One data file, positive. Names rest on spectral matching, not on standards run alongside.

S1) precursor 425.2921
142.1595/20 [C9H20N+]
143.0731/32 [C10H9N+•]
144.0803/20
171.0917/11 [C11H11N2+]
199.0867/10 [C12H11N2O+]
296.1389/100 [C17H18N3O2+ (loss of C8H19N)]
297.1429/15
Annotation: Likely formula C25H36N4O2 ([M+H]+, ion C25H37N4O2+). Confidence 0.97. Eluted at 6.3 min.
Chance of each structure for C25H36N4O2 [M+H]+: CCCCN(CCCC)CCCN1CC(=O)N2Cc3[nH]c4ccccc4c3CC2C1=O (in silico), p=0.12; CCCCN(CCCC)Cc1[nH]c2ccccc2c1CC1NC(=O)C2CCCN2C1=O (in silico), p=0.03; something else, p=0.85

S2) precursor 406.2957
95.0844/10
105.0704/19 [C8H9+]
107.0860/16 [C8H11+]
131.0858/13 [C10H11+]
145.1015/19 [C11H13+]
147.1173/15 [C11H15+]
159.1180/10 [C12H15+]
161.1320/8
197.1339/14 [C15H17+]
243.1374/11
307.2415/22
325.2516/20
335.2382/10 [C24H31O+ (loss of H9NO3)]
353.2478/100 [C24H33O2+ (loss of 2 H2O + NH3)]
354.2525/19
371.2587/38 [C24H35O3+ (loss of H2O + NH3)]
389.2681/31 [C24H37O4+ (loss of NH3)]
406.2953/49 [C24H40NO4+ precursor]
Annotation: The ion is C24H40NO4+. Likely class: Steroids and steroid derivatives. Confidence 0.99. Eluted at 6.3 min.

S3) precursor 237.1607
81.0703/5
91.0572/5
92.0496/19 [C6H6N+ (loss of C7H15NO2)]
95.0870/7
100.1123/66 [C6H14N+ (loss of C7H7NO2)]
105.0704/6
119.0855/4
120.0448/100 [C7H6NO+ (loss of C6H15NO)]
121.0786/6
122.0848/7
164.0710/28 [C9H10NO2+ (loss of C4H11N)]
183.1123/5
221.1638/13
Annotation: [M+H]+ of C13H20N2O2. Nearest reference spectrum Procaine, O(CCN(CC)CC)C(=O)c1ccc(N)cc1; the fit is partial, so an isomer is as likely. Compound class: Benzenoids / Benzene and substituted derivatives. Eluted at 6.4 min.

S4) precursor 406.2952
93.0703/21 [C7H9+]
95.0868/17 [C7H11+]
105.0703/24 [C8H9+]
107.0866/15 [C8H11+]
145.1016/27 [C11H13+]
147.1171/15 [C11H15+]
157.1021/16 [C12H13+]
159.1178/27 [C12H15+]
197.1328/17 [C15H17+]
199.1471/20
307.2436/23 [C23H31+ (loss of CH9NO4)]
325.2552/27 [C23H33O+ (loss of CH7NO3)]
335.2375/18 [C24H31O+ (loss of H9NO3)]
353.2485/100 [C24H33O2+ (loss of 2 H2O + NH3)]
354.2503/26
371.2591/47 [C24H35O3+ (loss of H2O + NH3)]
389.2683/32 [C24H37O4+ (loss of NH3)]
406.2955/52 [C24H40NO4+ precursor]
Annotation: The ion is C24H40NO4+. Likely class: Steroids and steroid derivatives. Confidence 0.99. Eluted at 6.3 min.

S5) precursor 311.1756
181.0763/5 [C12H9N2+ (loss of C7H14O2)]
182.0840/83 [C12H10N2+•]
183.0871/6
195.0923/13 [C13H11N2+ (loss of C6H12O2)]
311.1753/100 [C19H23N2O2+ precursor]
Annotation: Likely formula C19H22N2O2 ([M+H]+, ion C19H23N2O2+). Confidence 0.98. Eluted at 6.3 min.
Chance of each structure for C19H22N2O2 [M+H]+: O=C(O)CCCCCCCc1nccc2c1[nH]c1ccccc12 (in silico), p=0.17; something else, p=0.83

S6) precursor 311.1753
181.0766/5 [C12H9N2+ (loss of C7H14O2)]
182.0839/62 [C12H10N2+•]
183.0873/5
195.0915/12 [C13H11N2+ (loss of C6H12O2)]
311.1754/100 [C19H23N2O2+ precursor]
Annotation: Likely formula C19H22N2O2 ([M+H]+, ion C19H23N2O2+). Confidence 0.98. Eluted at 6.4 min.
Chance of each structure for C19H22N2O2 [M+H]+: O=C(O)CCCCCCCc1nccc2c1[nH]c1ccccc12 (in silico), p=0.17; something else, p=0.83

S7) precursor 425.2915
142.1595/24 [C9H20N+]
143.0735/30 [C10H9N+•]
144.0806/19 [C10H10N+]
171.0924/13 [C11H11N2+]
199.0880/11 [C12H11N2O+]
296.1396/100 [C17H18N3O2+ (loss of C8H19N)]
297.1434/14
Annotation: Likely formula C25H36N4O2 ([M+H]+, ion C25H37N4O2+). Confidence 0.97. Eluted at 6.3 min.
Chance of each structure for C25H36N4O2 [M+H]+: CCCCN(CCCC)CCCN1CC(=O)N2Cc3[nH]c4ccccc4c3CC2C1=O (in silico), p=0.12; CCCCN(CCCC)Cc1[nH]c2ccccc2c1CC1NC(=O)C2CCCN2C1=O (in silico), p=0.03; something else, p=0.85

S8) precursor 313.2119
60.0449/10 [C2H6NO+]
100.0761/100 [C5H10NO+]
111.1174/14 [C8H15+]
130.0863/13 [C6H12NO2+ (loss of C10H17NO2)]
139.1122/53 [C9H15O+ (loss of C7H14N2O3)]
140.0715/25 [C7H10NO2+ (loss of C9H19NO2)]
156.1384/26 [C9H18NO+ (loss of C7H11NO3)]
157.0976/5 [C7H13N2O2+ (loss of C9H16O2)]
158.0819/12 [C7H12NO3+ (loss of C9H17NO)]
225.1600/11 [C12H21N2O2+ (loss of C4H8O2)]
295.2012/7 [C16H27N2O3+ (loss of H2O)]
Annotation: The ion is C16H29N2O4+. Confidence 0.99. Eluted at 6.5 min.

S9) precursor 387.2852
60.0448/6 [C2H6NO+]
81.0692/7
84.0812/12 [C5H10N+]
97.1024/14 [C7H13+]
102.0915/85 [C5H12NO+]
123.1172/10 [C9H15+]
125.0974/13 [C8H13O+]
140.1443/7 [C9H18N+]
153.1023/9 [C8H13N2O+]
158.1566/8
171.1143/6 [C8H15N2O2+]
184.1328/6
212.1267/13
333.2527/100
334.2577/13
351.2641/57 [C20H35N2O3+ (loss of 2 H2O)]
352.2675/6
369.2764/17 [C20H37N2O4+ (loss of H2O)]
Annotation: Likely formula C20H38N2O5 ([M+H]+, ion C20H39N2O5+). Likely class: Carboxylic acids and derivatives. Confidence 0.93. Eluted at 6.4 min.

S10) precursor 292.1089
91.0552/6 [C7H7+]
92.0492/8 [C6H6N+]
104.0495/8 [C7H6N+ (loss of C10H8N2O2)]
105.0335/4 [C7H5O+ (loss of C10H9N3O)]
116.0509/4 [C8H6N+ (loss of C9H8N2O2)]
120.0454/25 [C7H6NO+ (loss of C10H8N2O)]
128.0501/12 [C9H6N+ (loss of C8H8N2O2)]
132.0452/35 [C8H6NO+ (loss of C9H8N2O)]
144.0442/6 [C9H6NO+ (loss of C8H8N2O)]
146.0622/7
147.0570/6
160.0639/40 [C9H8N2O+•]
161.0705/28
218.0852/5 [C15H10N2+•]
247.0887/11 [C16H11N2O+ (loss of CH3NO)]
264.1146/9 [C16H14N3O+ (loss of CO)]
274.0976/36 [C17H12N3O+ (loss of H2O)]
292.1085/100 [C17H14N3O2+ precursor]
Annotation: Likely formula C17H13N3O2 ([M+H]+, ion C17H14N3O2+). Likely class: Diazanaphthalenes. Confidence 0.99. Eluted at 6.2 min.
Chance of each structure for C17H13N3O2 [M+H]+: O=C1Nc2ccccc2C1Cc1nc2ccccc2c(=O)[nH]1 (in silico), p=0.13; O=c1c2ccccc2nc2n1C1Nc3ccccc3C1(O)C2, p=0.08; something else, p=0.79

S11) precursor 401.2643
84.0445/5 [C4H6NO+]
84.0811/31 [C5H10N+]
96.0459/7
109.1021/26 [C8H13+]
110.1050/6
114.0557/12 [C5H8NO2+]
122.0972/20 [C8H12N+]
134.0963/17 [C9H12N+]
152.1072/100 [C9H14NO+]
152.9467/10
153.1105/6
170.1178/18 [C9H16NO2+]
170.9574/23
324.9495/11
365.2463/8 [C20H33N2O4+ (loss of 2 H2O)]
383.2549/22 [C20H35N2O5+ (loss of H2O)]
384.2574/6
401.2649/7 [C20H37N2O6+ precursor]
Annotation: Likely formula C20H36N2O6 ([M+H]+, ion C20H37N2O6+). Likely class: Carboxylic acids and derivatives. Confidence 0.94. Eluted at 6.6 min.
Chance of each structure for C20H36N2O6 [M+H]+: C=C(C)CC(NC(=O)C(CO)NC(=O)CCCCC(C)C)C(O)C1(CO)CO1 (in silico), p=0.19; something else, p=0.81

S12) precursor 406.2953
95.0856/6 [C7H11+]
100.0763/6 [C5H10NO+]
105.0707/9 [C8H9+]
107.0859/7 [C8H11+]
123.0809/6 [C8H11O+]
125.0978/6
135.0813/12 [C9H11O+]
145.1017/10 [C11H13+]
147.1164/9
197.1319/6
245.1541/13 [C16H21O2+ (loss of C8H19NO2)]
335.2377/16 [C24H31O+ (loss of H9NO3)]
353.2476/100 [C24H33O2+ (loss of 2 H2O + NH3)]
354.2513/20
371.2593/29 [C24H35O3+ (loss of H2O + NH3)]
388.2854/51 [C24H38NO3+ (loss of H2O)]
389.2873/14
406.2953/17 [C24H40NO4+ precursor]
Annotation: The ion is C24H40NO4+. Likely class: Steroids and steroid derivatives. Confidence 1.00. Eluted at 6.6 min.

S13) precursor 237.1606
65.0409/4
72.0811/5 [C4H10N+ from *N(CC)CC]
92.0506/24 [C6H6N+ (loss of C7H15NO2)]
100.1125/90 [C6H14N+ (loss of C7H7NO2)]
101.1165/10
107.0863/6
120.0450/100 [C7H6NO+ from *C(=O)c1ccc(N)cc1]
121.0513/5
159.1182/7
164.0717/35 [C9H10NO2+ from *CCOC(=O)c1ccc(N)cc1]
183.1129/7
Annotation: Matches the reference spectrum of Procaine. Formula C13H20N2O2, ion [M+H]+, structure CCN(CC)CCOC(=O)c1ccc(N)cc1. (Benzenoids > Benzene and substituted derivatives). Eluted at 6.4 min.

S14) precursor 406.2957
95.0859/6 [C7H11+]
100.0765/7 [C5H10NO+]
105.0709/9 [C8H9+]
107.0867/9 [C8H11+]
119.0855/5 [C9H11+]
123.0817/6 [C8H11O+]
135.0807/11 [C9H11O+]
145.1019/10 [C11H13+]
147.1176/5 [C11H15+]
227.1438/6
245.1542/12 [C16H21O2+ (loss of C8H19NO2)]
335.2362/14
353.2477/100 [C24H33O2+ (loss of 2 H2O + NH3)]
354.2523/18
371.2587/24 [C24H35O3+ (loss of H2O + NH3)]
388.2851/52 [C24H38NO3+ (loss of H2O)]
389.2852/13
406.2968/15 [C24H40NO4+ precursor]
Annotation: The ion is C24H40NO4+. Likely class: Steroids and steroid derivatives. Confidence 1.00. Eluted at 6.6 min.

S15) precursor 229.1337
80.0500/3 [C5H6N+ (loss of C9H11NO)]
95.0512/3
105.0447/2 [C6H5N2+ (loss of C8H12O)]
107.0497/31 [C7H7O+ (loss of C7H10N2)]
121.0762/14 [C7H9N2+ (loss of C7H8O)]
122.0843/47 [C7H10N2+•]
123.0919/27 [C7H11N2+ (loss of C7H6O)]
229.1336/100 [C14H17N2O+ precursor]
Annotation: Likely formula C14H16N2O ([M+H]+, ion C14H17N2O+). Confidence 0.99. Eluted at 6.2 min.

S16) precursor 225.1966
55.0547/6 [C4H7+ (loss of C9H18N2O)]
61.0403/5
83.0867/5 [C6H11+ (loss of C7H14N2O)]
143.1187/85 [C7H15N2O+ (loss of C6H10)]
225.1965/100 [C13H25N2O+ precursor]
Annotation: Likely formula C13H24N2O ([M+H]+, ion C13H25N2O+). Confidence 0.88. Eluted at 6.2 min.
Chance of each structure for C13H24N2O [M+H]+: Dicyclohexylurea, O=C(NC1CCCCC1)NC1CCCCC1, p=0.17; something else, p=0.83

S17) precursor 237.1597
92.0493/25 [C6H6N+ (loss of C7H15NO2)]
100.1127/73 [C6H14N+ (loss of C7H7NO2)]
120.0449/100 [C7H6NO+ from *C(=O)c1ccc(N)cc1]
121.0480/4
163.0866/5
164.0712/33 [C9H10NO2+ from *CCOC(=O)c1ccc(N)cc1]
168.9267/4
Annotation: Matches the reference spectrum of Procaine. Formula C13H20N2O2, ion [M+H]+, structure CCN(CC)CCOC(=O)c1ccc(N)cc1. Belongs to Benzene and substituted derivatives. Eluted at 6.5 min.

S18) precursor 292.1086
92.0261/4 [C6H4O+•]
104.0499/4 [C7H6N+ (loss of C10H8N2O2)]
116.0517/6
118.0648/5 [C8H8N+ (loss of C9H6N2O2)]
120.0450/17 [C7H6NO+ (loss of C10H8N2O)]
128.0502/8 [C9H6N+ (loss of C8H8N2O2)]
132.0455/31 [C8H6NO+ (loss of C9H8N2O)]
133.0490/6
144.0437/7
146.0622/12
147.0581/5
160.0643/33 [C9H8N2O+•]
161.0712/22 [C9H9N2O+ (loss of C8H5NO)]
219.0906/4
247.0880/7 [C16H11N2O+ (loss of CH3NO)]
264.1113/10
274.0981/36 [C17H12N3O+ (loss of H2O)]
292.1080/100 [C17H14N3O2+ precursor]
Annotation: Likely formula C17H13N3O2 ([M+H]+, ion C17H14N3O2+). Likely class: Diazanaphthalenes. Confidence 0.98. Eluted at 6.3 min.
Chance of each structure for C17H13N3O2 [M+H]+: O=C1Nc2ccccc2C1Cc1nc2ccccc2c(=O)[nH]1 (in silico), p=0.13; O=c1c2ccccc2nc2n1C1Nc3ccccc3C1(O)C2, p=0.08; something else, p=0.79

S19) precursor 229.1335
80.0488/3
107.0491/34 [C7H7O+ (loss of C7H10N2)]
121.0761/17 [C7H9N2+ (loss of C7H8O)]
122.0843/39 [C7H10N2+•]
123.0920/19 [C7H11N2+ (loss of C7H6O)]
229.1336/100 [C14H17N2O+ precursor]
Annotation: Likely formula C14H16N2O ([M+H]+, ion C14H17N2O+). Confidence 1.00. Eluted at 6.2 min.

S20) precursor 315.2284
60.0448/5 [C2H6NO+]
81.0699/9 [C6H9+]
84.0809/17 [C5H10N+]
102.0918/100 [C5H12NO+]
123.1175/18 [C9H15+ (loss of C7H16N2O4)]
130.0871/6 [C6H12NO2+ (loss of C10H19NO2)]
140.0711/27 [C7H10NO2+ (loss of C9H21NO2)]
140.1447/7 [C9H18N+ (loss of C7H13NO4)]
153.1030/10 [C8H13N2O+ (loss of C8H18O3)]
158.0822/9 [C7H12NO3+ (loss of C9H19NO)]
171.1135/5 [C8H15N2O2+ (loss of C8H16O2)]
227.1746/5
279.2066/46 [C16H27N2O2+ (loss of 2 H2O)]
280.2079/5
297.2173/12 [C16H29N2O3+ (loss of H2O)]
Annotation: Likely formula C16H30N2O4 ([M+H]+, ion C16H31N2O4+). Likely class: Carboxylic acids and derivatives. Confidence 0.98. Eluted at 6.2 min.

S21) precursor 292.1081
92.0510/3
104.0492/3 [C7H6N+ (loss of C10H8N2O2)]
118.0656/5 [C8H8N+ (loss of C9H6N2O2)]
120.0447/14 [C7H6NO+ (loss of C10H8N2O)]
128.0495/4 [C9H6N+ (loss of C8H8N2O2)]
132.0451/21 [C8H6NO+ (loss of C9H8N2O)]
133.0482/2
144.0453/5 [C9H6NO+ (loss of C8H8N2O)]
146.0611/12 [C9H8NO+ (loss of C8H6N2O)]
147.0577/2
160.0638/24 [C9H8N2O+•]
161.0716/17 [C9H9N2O+ (loss of C8H5NO)]
219.0916/2 [C15H11N2+ (loss of C2H3NO2)]
247.0870/4 [C16H11N2O+ (loss of CH3NO)]
264.1145/9 [C16H14N3O+ (loss of CO)]
274.0975/33 [C17H12N3O+ (loss of H2O)]
275.1006/7
292.1080/100 [C17H14N3O2+ precursor]
Annotation: Likely formula C17H13N3O2 ([M+H]+, ion C17H14N3O2+). Likely class: Diazanaphthalenes. Confidence 0.99. Eluted at 6.3 min.
Chance of each structure for C17H13N3O2 [M+H]+: O=C1Nc2ccccc2C1Cc1nc2ccccc2c(=O)[nH]1 (in silico), p=0.13; O=c1c2ccccc2nc2n1C1Nc3ccccc3C1(O)C2, p=0.08; something else, p=0.79

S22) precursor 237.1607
79.0214/5
92.0499/20 [C6H6N+ (loss of C7H15NO2)]
100.1123/64 [C6H14N+ (loss of C7H7NO2)]
120.0448/100 [C7H6NO+ from *C(=O)c1ccc(N)cc1]
163.0903/7
164.0717/30 [C9H10NO2+ from *CCOC(=O)c1ccc(N)cc1]
Annotation: Putatively Procaine (C13H20N2O2, [M+H]+): C(C)N(CC)CCOC(=O)c1ccc(N)cc1. Belongs to Benzene and substituted derivatives. Eluted at 6.2 min.

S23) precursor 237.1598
92.0495/25 [C6H6N+ (loss of C7H15NO2)]
100.1121/87 [C6H14N+ (loss of C7H7NO2)]
120.0450/100 [C7H6NO+ from *C(=O)c1ccc(N)cc1]
121.0493/11
163.0893/4
164.0713/27 [C9H10NO2+ from *CCOC(=O)c1ccc(N)cc1]
Annotation: Procaine, C13H20N2O2, [M+H]+, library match (level 2). SMILES CCN(CC)CCOC(=O)c1ccc(N)cc1. Belongs to Benzene and substituted derivatives. Eluted at 6.3 min.

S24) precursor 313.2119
60.0449/10 [C2H6NO+]
72.0813/4 [C4H10N+]
100.0759/100 [C5H10NO+]
111.1169/11 [C8H15+]
130.0864/15 [C6H12NO2+ (loss of C10H17NO2)]
139.1121/50 [C9H15O+ (loss of C7H14N2O3)]
140.0710/20 [C7H10NO2+ (loss of C9H19NO2)]
156.1389/22 [C9H18NO+ (loss of C7H11NO3)]
158.0822/12 [C7H12NO3+ (loss of C9H17NO)]
225.1607/8 [C12H21N2O2+ (loss of C4H8O2)]
Annotation: The ion is C16H29N2O4+. Confidence 0.99. Eluted at 6.5 min.

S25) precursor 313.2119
60.0448/10 [C2H6NO+]
69.0703/6 [C5H9+]
72.0810/7 [C4H10N+]
82.0652/5 [C5H8N+]
87.0565/8 [C3H7N2O+]
100.0761/100 [C5H10NO+]
111.1173/17 [C8H15+]
121.1011/7 [C9H13+ (loss of C7H16N2O4)]
130.0871/15 [C6H12NO2+ (loss of C10H17NO2)]
139.1121/64 [C9H15O+ (loss of C7H14N2O3)]
140.0708/23 [C7H10NO2+ (loss of C9H19NO2)]
156.1392/32 [C9H18NO+ (loss of C7H11NO3)]
157.0951/4
158.0805/15
225.1594/12
295.1977/4
Annotation: The ion is C16H29N2O4+. Confidence 0.99. Eluted at 6.5 min.

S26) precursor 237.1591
92.0493/19 [C6H6N+ (loss of C7H15NO2)]
100.1129/68 [C6H14N+ (loss of C7H7NO2)]
120.0452/100 [C7H6NO+ from *C(=O)c1ccc(N)cc1]
121.0489/7
163.0859/5
164.0712/35 [C9H10NO2+ from *CCOC(=O)c1ccc(N)cc1]
Annotation: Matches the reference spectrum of Procaine. Formula C13H20N2O2, ion [M+H]+, structure CCN(CC)CCOC(=O)c1ccc(N)cc1. (Benzenoids / Benzene and substituted derivatives). Eluted at 6.5 min.

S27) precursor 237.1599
72.0811/5 [C4H10N+ from *N(CC)CC]
92.0495/25 [C6H6N+ (loss of C7H15NO2)]
100.1124/86 [C6H14N+ (loss of C7H7NO2)]
120.0447/100 [C7H6NO+ from *C(=O)c1ccc(N)cc1]
121.0471/4
163.0867/5
164.0706/24 [C9H10NO2+ from *CCOC(=O)c1ccc(N)cc1]
Annotation: C13H20N2O2, seen as [M+H]+. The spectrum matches Procaine, CCN(CC)CCOC(=O)c1ccc(N)cc1 (MSI level 2). Class: Benzenoids / Benzene and substituted derivatives. Eluted at 6.4 min.

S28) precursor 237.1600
92.0500/15 [C6H6N+ (loss of C7H15NO2)]
100.1123/64 [C6H14N+ (loss of C7H7NO2)]
101.1148/5
110.0602/5 [C6H8NO+ (loss of C7H13NO)]
120.0452/100 [C7H6NO+ from *C(=O)c1ccc(N)cc1]
164.0707/31 [C9H10NO2+ from *CCOC(=O)c1ccc(N)cc1]
Annotation: Level 2: Procaine | C13H20N2O2 | [M+H]+ | CCN(CC)CCOC(=O)c1ccc(N)cc1. Class: Benzenoids / Benzene and substituted derivatives. Eluted at 6.3 min.

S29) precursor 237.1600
65.0385/5
92.0499/19 [C6H6N+ (loss of C7H15NO2)]
100.1121/64 [C6H14N+ (loss of C7H7NO2)]
120.0447/100 [C7H6NO+ from *C(=O)c1ccc(N)cc1]
121.0506/5
164.0704/37 [C9H10NO2+ from *CCOC(=O)c1ccc(N)cc1]
Annotation: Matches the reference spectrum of Procaine. Formula C13H20N2O2, ion [M+H]+, structure CCN(CC)CCOC(=O)c1ccc(N)cc1. Compound class: Benzenoids / Benzene and substituted derivatives. Eluted at 6.5 min.

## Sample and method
Source: Streptomyces sp. BRA-346
MS platform: ESI-qQTOF Impact II
Treatment: no elicitor (control)
Medium: A1 medium
Title: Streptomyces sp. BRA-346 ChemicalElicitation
